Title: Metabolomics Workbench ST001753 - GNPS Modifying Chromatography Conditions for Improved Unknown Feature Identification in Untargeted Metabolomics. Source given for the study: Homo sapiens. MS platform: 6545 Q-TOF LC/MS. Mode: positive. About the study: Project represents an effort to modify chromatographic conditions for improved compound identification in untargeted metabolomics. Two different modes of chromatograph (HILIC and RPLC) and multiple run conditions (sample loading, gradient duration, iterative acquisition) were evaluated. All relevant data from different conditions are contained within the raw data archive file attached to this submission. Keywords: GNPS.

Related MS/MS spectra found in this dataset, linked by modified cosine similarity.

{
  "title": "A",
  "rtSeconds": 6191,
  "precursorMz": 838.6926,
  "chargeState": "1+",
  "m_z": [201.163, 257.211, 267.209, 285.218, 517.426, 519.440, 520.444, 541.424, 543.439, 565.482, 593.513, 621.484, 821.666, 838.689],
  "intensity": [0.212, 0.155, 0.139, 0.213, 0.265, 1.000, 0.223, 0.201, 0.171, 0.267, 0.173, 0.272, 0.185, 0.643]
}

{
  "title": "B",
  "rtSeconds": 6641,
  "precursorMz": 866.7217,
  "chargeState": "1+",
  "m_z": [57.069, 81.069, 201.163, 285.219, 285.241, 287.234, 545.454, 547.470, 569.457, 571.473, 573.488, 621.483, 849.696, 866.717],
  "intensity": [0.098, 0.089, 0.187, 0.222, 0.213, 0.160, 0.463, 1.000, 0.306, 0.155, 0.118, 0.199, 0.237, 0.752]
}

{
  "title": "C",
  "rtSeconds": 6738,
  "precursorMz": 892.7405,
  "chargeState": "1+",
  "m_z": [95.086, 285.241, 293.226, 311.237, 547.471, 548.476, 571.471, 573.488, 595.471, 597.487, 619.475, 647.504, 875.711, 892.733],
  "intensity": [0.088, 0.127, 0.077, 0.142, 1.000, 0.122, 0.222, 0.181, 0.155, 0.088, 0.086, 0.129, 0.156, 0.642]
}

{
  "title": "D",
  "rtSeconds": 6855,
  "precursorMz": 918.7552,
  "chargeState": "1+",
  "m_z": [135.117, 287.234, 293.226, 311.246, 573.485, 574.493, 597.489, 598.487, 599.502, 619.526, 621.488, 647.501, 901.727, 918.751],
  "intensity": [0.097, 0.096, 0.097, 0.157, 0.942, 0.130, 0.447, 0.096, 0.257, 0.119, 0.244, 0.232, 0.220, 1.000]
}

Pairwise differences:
B to C: +26.019, +C2H2
A to B: +28.029, +C2H4
C to D: +26.015, +C2H2

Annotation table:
B: triacylglycerol; TG 52:7; C55H92O6; [M+NH4]+. Sum composition; the individual chains are not resolved.
C: Fragment formulas: 573.488 C37H65O4+, 571.471 C37H63O4+, 547.471 C35H63O4+. Level 3: TG 54:8 | C57H94O6 | [M+NH4]+. Only the total of carbons and double bonds is known.
A: triacylglycerol; TG 50:7; C53H88O6; [M+NH4]+.
D: Fragments: 621.488 C41H65O4+, 599.502 C39H67O4+, 597.489 C39H65O4+, 573.485 C37H65O4+. Lipid: TG 56:9 (C59H96O6, [M+NH4]+). Only the total of carbons and double bonds is known.
